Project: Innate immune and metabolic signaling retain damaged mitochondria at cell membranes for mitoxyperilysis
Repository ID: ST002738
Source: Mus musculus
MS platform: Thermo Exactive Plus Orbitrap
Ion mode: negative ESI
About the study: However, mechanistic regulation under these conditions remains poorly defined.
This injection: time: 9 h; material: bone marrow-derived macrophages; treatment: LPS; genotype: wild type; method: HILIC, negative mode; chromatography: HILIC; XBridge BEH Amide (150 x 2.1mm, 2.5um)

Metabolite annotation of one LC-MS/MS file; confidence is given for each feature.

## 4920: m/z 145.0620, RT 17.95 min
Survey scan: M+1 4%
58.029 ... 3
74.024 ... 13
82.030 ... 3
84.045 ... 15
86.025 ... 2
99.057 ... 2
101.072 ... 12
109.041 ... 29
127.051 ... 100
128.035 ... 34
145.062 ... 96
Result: [M-H]- of Glutamine (C5H10N2O3); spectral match. OC(=N)CCC(N)C(=O)O The isomer Ala-gly (CC(N)C(=O)NCC(=O)O) fits about as well. Belongs to Organic acids and derivatives > Carboxylic acids and derivatives.
Fragment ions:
  74.024 C2H4NO2- loss of C3H5NO
  84.045 C4H6NO- loss of CH3NO2
  101.072 C4H9N2O- loss of CO2
  109.041 C5H5N2O- loss of 2 H2O
  127.051 C5H7N2O2- loss of H2O
  128.035 C5H6NO3- loss of NH3
  145.062 C5H9N2O3- (precursor)

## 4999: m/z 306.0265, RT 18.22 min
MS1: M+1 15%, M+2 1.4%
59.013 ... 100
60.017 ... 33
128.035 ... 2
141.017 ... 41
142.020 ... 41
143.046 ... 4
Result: Not annotated.

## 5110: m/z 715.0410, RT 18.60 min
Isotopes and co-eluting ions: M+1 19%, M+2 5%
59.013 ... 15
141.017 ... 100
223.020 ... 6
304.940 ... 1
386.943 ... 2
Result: Not annotated.

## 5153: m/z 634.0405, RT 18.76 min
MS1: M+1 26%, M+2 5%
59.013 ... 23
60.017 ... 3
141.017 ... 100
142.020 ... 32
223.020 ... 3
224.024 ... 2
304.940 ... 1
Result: No annotation.

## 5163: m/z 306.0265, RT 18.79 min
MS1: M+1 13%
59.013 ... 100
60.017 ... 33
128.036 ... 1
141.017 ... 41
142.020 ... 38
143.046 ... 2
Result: Not annotated.

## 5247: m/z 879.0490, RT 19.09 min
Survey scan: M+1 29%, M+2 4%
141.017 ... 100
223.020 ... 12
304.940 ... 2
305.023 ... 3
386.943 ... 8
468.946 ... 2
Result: Not annotated.

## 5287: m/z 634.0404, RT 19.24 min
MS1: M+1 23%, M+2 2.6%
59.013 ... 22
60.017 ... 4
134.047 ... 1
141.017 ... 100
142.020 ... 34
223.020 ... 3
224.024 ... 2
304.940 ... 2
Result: No annotation.

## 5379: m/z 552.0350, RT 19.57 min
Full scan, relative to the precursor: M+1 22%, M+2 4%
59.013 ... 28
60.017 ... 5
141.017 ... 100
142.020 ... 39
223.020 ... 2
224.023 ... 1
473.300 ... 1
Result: Not annotated.

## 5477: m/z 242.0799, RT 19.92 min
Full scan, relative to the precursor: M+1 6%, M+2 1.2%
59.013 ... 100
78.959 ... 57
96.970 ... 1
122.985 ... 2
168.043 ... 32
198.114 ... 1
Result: Ion formula C7H17NO6P-; adduct and structure open. Confidence 0.95.
Fragment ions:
  59.013 C2H3O2-
  78.959 O3P-
  168.043 C4H11NO4P- loss of C3H6O2

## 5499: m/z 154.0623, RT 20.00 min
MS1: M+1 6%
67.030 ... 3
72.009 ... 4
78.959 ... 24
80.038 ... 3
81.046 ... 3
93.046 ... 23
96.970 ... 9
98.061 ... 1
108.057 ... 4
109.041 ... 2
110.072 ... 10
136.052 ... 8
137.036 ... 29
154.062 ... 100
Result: Ion formula C6H8N3O2-; adduct and structure open. Confidence 1.00.
Fragment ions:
  67.030 C3H3N2- loss of C3H5NO2
  72.009 C2H2NO2- loss of C4H6N2
  80.038 C4H4N2-•
  81.046 C4H5N2- loss of C2H3NO2
  93.046 C5H5N2- loss of CH3NO2
  108.057 C5H6N3- loss of CH2O2
  109.041 C5H5N2O- loss of CH3NO
  110.072 C5H8N3- loss of CO2
  136.052 C6H6N3O- loss of H2O
  137.036 C6H5N2O2- loss of NH3
  154.062 C6H8N3O2- (precursor)

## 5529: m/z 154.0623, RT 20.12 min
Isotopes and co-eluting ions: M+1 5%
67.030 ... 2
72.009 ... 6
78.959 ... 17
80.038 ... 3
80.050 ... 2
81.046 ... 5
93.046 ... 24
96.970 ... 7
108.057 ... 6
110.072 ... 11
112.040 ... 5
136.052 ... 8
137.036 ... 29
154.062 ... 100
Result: Ion formula C6H8N3O2-; adduct and structure open. Likely class: Carboxylic acids and derivatives. Confidence 1.00.
Fragment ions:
  67.030 C3H3N2- loss of C3H5NO2
  72.009 C2H2NO2- loss of C4H6N2
  80.038 C4H4N2-•
  80.050 C5H6N- loss of CH2N2O2
  81.046 C4H5N2- loss of C2H3NO2
  93.046 C5H5N2- loss of CH3NO2
  108.057 C5H6N3- loss of CH2O2
  110.072 C5H8N3- loss of CO2
  112.040 C5H6NO2- loss of CH2N2
  136.052 C6H6N3O- loss of H2O
  137.036 C6H5N2O2- loss of NH3
  154.062 C6H8N3O2- (precursor)

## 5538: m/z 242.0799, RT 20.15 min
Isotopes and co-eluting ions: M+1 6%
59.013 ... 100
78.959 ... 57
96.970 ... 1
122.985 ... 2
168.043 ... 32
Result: Ion formula C7H17NO6P-; adduct and structure open. Confidence 0.95.
Fragment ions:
  59.013 C2H3O2-
  78.959 O3P-
  168.043 C4H11NO4P- loss of C3H6O2

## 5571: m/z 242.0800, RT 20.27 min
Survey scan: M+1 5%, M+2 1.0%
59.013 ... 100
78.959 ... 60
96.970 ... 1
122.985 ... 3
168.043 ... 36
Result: Ion formula C7H17NO6P-; adduct and structure open. Confidence 0.95.
Fragment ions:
  59.013 C2H3O2-
  78.959 O3P-
  168.043 C4H11NO4P- loss of C3H6O2

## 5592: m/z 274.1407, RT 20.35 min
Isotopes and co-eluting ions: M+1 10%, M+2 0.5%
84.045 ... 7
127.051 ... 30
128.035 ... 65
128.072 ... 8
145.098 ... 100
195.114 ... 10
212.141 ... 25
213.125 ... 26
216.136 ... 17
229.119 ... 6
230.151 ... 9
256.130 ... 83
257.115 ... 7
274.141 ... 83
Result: Ion formula C11H20N3O5-; adduct and structure open. Likely class: Carboxylic acids and derivatives. Confidence 1.00.
Fragment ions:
  84.045 C4H6NO-
  127.051 C5H7N2O2-
  128.035 C5H6NO3-
  128.072 C6H10NO2-
  145.098 C6H13N2O2-
  195.114 C10H15N2O2- loss of CH5NO3
  212.141 C10H18N3O2- loss of CH2O3
  213.125 C10H17N2O3- loss of CH3NO2
  216.136 C9H18N3O3- loss of C2H2O2
  229.119 C10H17N2O4- loss of CH3NO
  230.151 C10H20N3O3- loss of CO2
  256.130 C11H18N3O4- loss of H2O
  257.115 C11H17N2O5- loss of NH3
  274.141 C11H20N3O5- (precursor)

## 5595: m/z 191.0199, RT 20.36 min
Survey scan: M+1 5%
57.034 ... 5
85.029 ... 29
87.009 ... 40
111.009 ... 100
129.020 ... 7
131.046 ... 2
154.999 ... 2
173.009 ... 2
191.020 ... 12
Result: C6H8O7, seen as [M-H]-. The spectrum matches Citric acid, OC(=O)CC(O)(CC(=O)O)C(=O)O (MSI level 2). Compound class: Organic acids and derivatives > Carboxylic acids and derivatives.
Fragment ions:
  57.034 C3H5O-
  85.029 C4H5O2-
  87.009 C3H3O3-
  111.009 C5H3O3- loss of CH4O4
  129.020 C5H5O4- loss of CH2O3
  173.009 C6H5O6- loss of H2O
  191.020 C6H7O7- (precursor)

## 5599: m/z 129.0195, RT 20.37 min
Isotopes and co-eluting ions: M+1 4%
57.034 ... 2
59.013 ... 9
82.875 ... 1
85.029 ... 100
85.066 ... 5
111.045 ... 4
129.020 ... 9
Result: C5H5O4-; most likely C5H6O4 as [M-H]-. No structure assigned. Confidence 0.99.
Ranked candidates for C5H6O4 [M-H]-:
  Itaconic acid, C=C(CC(=O)O)C(=O)O: 20%
  3-hydroxy-4-oxopent-2-enoic acid, CC(=O)C(O)=CC(=O)O: 4%
  something else: 76%
Fragment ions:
  59.013 C2H3O2- loss of C3H2O2
  85.029 C4H5O2- loss of CO2
  129.020 C5H5O4- (precursor)

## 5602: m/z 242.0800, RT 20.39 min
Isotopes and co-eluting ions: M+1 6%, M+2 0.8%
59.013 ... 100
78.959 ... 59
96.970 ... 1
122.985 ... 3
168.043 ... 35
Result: Ion formula C7H17NO6P-; adduct and structure open. Confidence 0.95.
Fragment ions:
  59.013 C2H3O2-
  78.959 O3P-
  168.043 C4H11NO4P- loss of C3H6O2

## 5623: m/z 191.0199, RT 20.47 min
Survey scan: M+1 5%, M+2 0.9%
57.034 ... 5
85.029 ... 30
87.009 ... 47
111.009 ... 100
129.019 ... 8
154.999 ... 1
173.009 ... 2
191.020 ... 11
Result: Neutral formula C6H8O7 ([M-H]-); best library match Citric acid, SMILES O=C(O)CC(O)(CC(=O)O)C(=O)O.
Fragment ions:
  57.034 C3H5O-
  85.029 C4H5O2-
  87.009 C3H3O3-
  111.009 C5H3O3- loss of CH4O4
  129.019 C5H5O4- loss of CH2O3
  173.009 C6H5O6- loss of H2O
  191.020 C6H7O7- (precursor)

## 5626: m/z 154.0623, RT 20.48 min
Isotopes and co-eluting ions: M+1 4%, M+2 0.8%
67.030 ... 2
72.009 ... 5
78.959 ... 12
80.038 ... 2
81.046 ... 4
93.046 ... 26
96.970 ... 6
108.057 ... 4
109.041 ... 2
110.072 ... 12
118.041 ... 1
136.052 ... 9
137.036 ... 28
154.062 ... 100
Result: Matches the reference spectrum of histidine. Formula C6H9N3O2, ion [M-H]-, structure C(=O)(O)C(N)Cc1cnc[nH]1. Compound class: Organic acids and derivatives > Carboxylic acids and derivatives.
Fragment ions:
  67.030 C3H3N2- loss of C3H5NO2
  72.009 C2H2NO2- loss of C4H6N2
  81.046 C4H5N2- loss of C2H3NO2
  93.046 C5H5N2- loss of CH3NO2
  108.057 C5H6N3- loss of CH2O2
  109.041 C5H5N2O- loss of CH3NO
  110.072 C5H8N3- loss of CO2
  118.041 C6H4N3- loss of 2 H2O
  136.052 C6H6N3O- loss of H2O
  137.036 C6H5N2O2- loss of NH3
  154.062 C6H8N3O2- (precursor)

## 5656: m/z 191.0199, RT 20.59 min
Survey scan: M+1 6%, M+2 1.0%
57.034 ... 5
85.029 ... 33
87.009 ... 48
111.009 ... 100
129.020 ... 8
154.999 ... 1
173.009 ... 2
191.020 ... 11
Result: Citric acid, C6H8O7, [M-H]-, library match (level 2). SMILES O=C(O)CC(O)(CC(=O)O)C(=O)O. Compound class: Carboxylic acids and derivatives.
Fragment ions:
  57.034 C3H5O-
  85.029 C4H5O2-
  87.009 C3H3O3-
  111.009 C5H3O3- loss of CH4O4
  129.020 C5H5O4- loss of CH2O3
  173.009 C6H5O6- loss of H2O
  191.020 C6H7O7- (precursor)

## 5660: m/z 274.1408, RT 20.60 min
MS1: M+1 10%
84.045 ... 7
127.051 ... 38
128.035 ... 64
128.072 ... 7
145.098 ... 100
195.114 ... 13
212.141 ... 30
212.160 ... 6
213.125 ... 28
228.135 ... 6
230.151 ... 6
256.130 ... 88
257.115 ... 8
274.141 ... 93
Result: Ion formula C11H20N3O5-; adduct and structure open. Likely class: Carboxylic acids and derivatives. Confidence 1.00.
Fragment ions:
  84.045 C4H6NO-
  127.051 C5H7N2O2-
  128.035 C5H6NO3-
  128.072 C6H10NO2-
  145.098 C6H13N2O2-
  195.114 C10H15N2O2- loss of CH5NO3
  212.141 C10H18N3O2- loss of CH2O3
  213.125 C10H17N2O3- loss of CH3NO2
  228.135 C10H18N3O3- loss of CH2O2
  230.151 C10H20N3O3- loss of CO2
  256.130 C11H18N3O4- loss of H2O
  257.115 C11H17N2O5- loss of NH3
  274.141 C11H20N3O5- (precursor)

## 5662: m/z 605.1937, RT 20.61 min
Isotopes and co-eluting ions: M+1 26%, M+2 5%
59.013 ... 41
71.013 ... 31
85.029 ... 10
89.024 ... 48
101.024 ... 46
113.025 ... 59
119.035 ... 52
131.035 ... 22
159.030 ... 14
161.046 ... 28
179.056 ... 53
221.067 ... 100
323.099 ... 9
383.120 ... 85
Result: Ion formula C22H37O19-; adduct and structure open. Likely class: Organooxygen compounds. Confidence 0.99.
Fragment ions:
  59.013 C2H3O2-
  71.013 C3H3O2-
  85.029 C4H5O2-
  89.024 C3H5O3-
  101.024 C4H5O3-
  113.025 C5H5O3-
  119.035 C4H7O4-
  131.035 C5H7O4-
  159.030 C6H7O5-
  161.046 C6H9O5-
  179.056 C6H11O6-
  221.067 C8H13O7-
  323.099 C12H19O10-
  383.120 C14H23O12-

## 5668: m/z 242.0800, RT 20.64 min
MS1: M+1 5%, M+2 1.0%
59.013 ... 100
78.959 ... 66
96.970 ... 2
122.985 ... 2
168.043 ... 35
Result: Ion formula C7H17NO6P-; adduct and structure open. Confidence 0.95.
Fragment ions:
  59.013 C2H3O2-
  78.959 O3P-
  168.043 C4H11NO4P- loss of C3H6O2

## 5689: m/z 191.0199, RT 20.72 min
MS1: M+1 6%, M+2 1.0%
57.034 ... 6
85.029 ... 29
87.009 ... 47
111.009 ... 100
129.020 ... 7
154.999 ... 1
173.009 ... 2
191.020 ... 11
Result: Neutral formula C6H8O7 ([M-H]-); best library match Citric acid, SMILES OC(=O)CC(O)(CC(=O)O)C(=O)O.
Fragment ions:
  57.034 C3H5O-
  85.029 C4H5O2-
  87.009 C3H3O3-
  111.009 C5H3O3- loss of CH4O4
  129.020 C5H5O4- loss of CH2O3
  173.009 C6H5O6- loss of H2O
  191.020 C6H7O7- (precursor)

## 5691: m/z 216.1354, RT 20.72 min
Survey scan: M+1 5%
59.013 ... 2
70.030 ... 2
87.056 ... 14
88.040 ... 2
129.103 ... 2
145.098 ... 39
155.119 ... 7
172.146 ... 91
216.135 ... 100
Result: Ion formula C9H18N3O3-; adduct and structure open. Likely class: Carboxylic acids and derivatives. Confidence 1.00.
Fragment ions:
  87.056 C3H7N2O-
  145.098 C6H13N2O2- loss of C3H5NO
  155.119 C8H15N2O- loss of CH3NO2
  172.146 C8H18N3O- loss of CO2
  216.135 C9H18N3O3- (precursor)

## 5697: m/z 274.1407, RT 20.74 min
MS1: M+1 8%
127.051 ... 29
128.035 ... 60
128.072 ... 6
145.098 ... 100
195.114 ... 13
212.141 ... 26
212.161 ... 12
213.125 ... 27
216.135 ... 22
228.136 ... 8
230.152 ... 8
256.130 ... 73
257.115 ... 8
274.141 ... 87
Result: Ion formula C11H20N3O5-; adduct and structure open. Confidence 1.00.
Fragment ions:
  127.051 C5H7N2O2-
  128.035 C5H6NO3-
  128.072 C6H10NO2-
  145.098 C6H13N2O2-
  195.114 C10H15N2O2- loss of CH5NO3
  212.141 C10H18N3O2- loss of CH2O3
  213.125 C10H17N2O3- loss of CH3NO2
  216.135 C9H18N3O3- loss of C2H2O2
  228.136 C10H18N3O3- loss of CH2O2
  230.152 C10H20N3O3- loss of CO2
  256.130 C11H18N3O4- loss of H2O
  257.115 C11H17N2O5- loss of NH3
  274.141 C11H20N3O5- (precursor)

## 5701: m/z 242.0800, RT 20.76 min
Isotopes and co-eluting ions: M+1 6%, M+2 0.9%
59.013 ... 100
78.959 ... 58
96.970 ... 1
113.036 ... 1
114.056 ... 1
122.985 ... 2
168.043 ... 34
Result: Ion formula C7H17NO6P-; adduct and structure open. Confidence 0.95.
Fragment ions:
  59.013 C2H3O2-
  78.959 O3P-
  168.043 C4H11NO4P- loss of C3H6O2

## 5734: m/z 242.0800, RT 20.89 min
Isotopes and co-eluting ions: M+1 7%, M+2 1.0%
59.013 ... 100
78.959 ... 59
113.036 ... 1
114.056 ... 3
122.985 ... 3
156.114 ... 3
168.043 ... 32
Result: Ion formula C7H17NO6P-; adduct and structure open. Confidence 0.95.
Fragment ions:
  59.013 C2H3O2-
  78.959 O3P-
  168.043 C4H11NO4P- loss of C3H6O2

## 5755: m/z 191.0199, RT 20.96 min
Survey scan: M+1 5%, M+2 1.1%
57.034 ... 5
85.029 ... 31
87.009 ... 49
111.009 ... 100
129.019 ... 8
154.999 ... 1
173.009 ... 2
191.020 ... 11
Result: Neutral formula C6H8O7 ([M-H]-); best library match Citric acid, SMILES O=C(O)CC(O)(CC(=O)O)C(=O)O. Compound class: Organic acids and derivatives > Carboxylic acids and derivatives.
Fragment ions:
  57.034 C3H5O-
  85.029 C4H5O2-
  87.009 C3H3O3-
  111.009 C5H3O3- loss of CH4O4
  129.019 C5H5O4- loss of CH2O3
  173.009 C6H5O6- loss of H2O
  191.020 C6H7O7- (precursor)

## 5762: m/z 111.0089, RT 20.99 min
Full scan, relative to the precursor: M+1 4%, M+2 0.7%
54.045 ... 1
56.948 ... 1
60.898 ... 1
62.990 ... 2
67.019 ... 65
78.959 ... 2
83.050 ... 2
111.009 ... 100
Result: C5H3O3-; most likely C5H4O3 as [M-H]-. No structure assigned. Confidence 0.94.
Ranked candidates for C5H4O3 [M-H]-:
  O=C1C=CC(=CO)O1 (in silico): 14%
  3-hydroxy-2H-pyran-2-one, O=c1occcc1O: 8%
  Citraconic anhydride, CC1=CC(=O)OC1=O: 5%
  something else: 73%
Fragment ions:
  67.019 C4H3O- loss of CO2
  111.009 C5H3O3- (precursor)

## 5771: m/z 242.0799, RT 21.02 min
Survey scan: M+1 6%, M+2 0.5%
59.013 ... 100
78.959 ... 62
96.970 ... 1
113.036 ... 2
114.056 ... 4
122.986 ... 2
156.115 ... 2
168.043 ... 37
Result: Ion formula C7H17NO6P-; adduct and structure open. Confidence 0.95.
Fragment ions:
  59.013 C2H3O2-
  78.959 O3P-
  168.043 C4H11NO4P- loss of C3H6O2

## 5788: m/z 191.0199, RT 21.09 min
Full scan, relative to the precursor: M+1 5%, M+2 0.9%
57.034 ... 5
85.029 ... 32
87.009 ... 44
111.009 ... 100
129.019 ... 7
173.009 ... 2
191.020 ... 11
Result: Neutral formula C6H8O7 ([M-H]-); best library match Citric acid, SMILES O=C(O)CC(O)(CC(=O)O)C(=O)O.
Fragment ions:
  57.034 C3H5O-
  85.029 C4H5O2-
  87.009 C3H3O3-
  111.009 C5H3O3- loss of CH4O4
  129.019 C5H5O4- loss of CH2O3
  173.009 C6H5O6- loss of H2O
  191.020 C6H7O7- (precursor)

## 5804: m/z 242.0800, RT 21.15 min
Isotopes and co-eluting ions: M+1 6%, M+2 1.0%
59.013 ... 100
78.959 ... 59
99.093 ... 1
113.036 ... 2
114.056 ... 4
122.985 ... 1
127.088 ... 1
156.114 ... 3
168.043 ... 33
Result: Ion formula C7H17NO6P-; adduct and structure open. Confidence 0.95.
Fragment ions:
  59.013 C2H3O2-
  78.959 O3P-
  168.043 C4H11NO4P- loss of C3H6O2
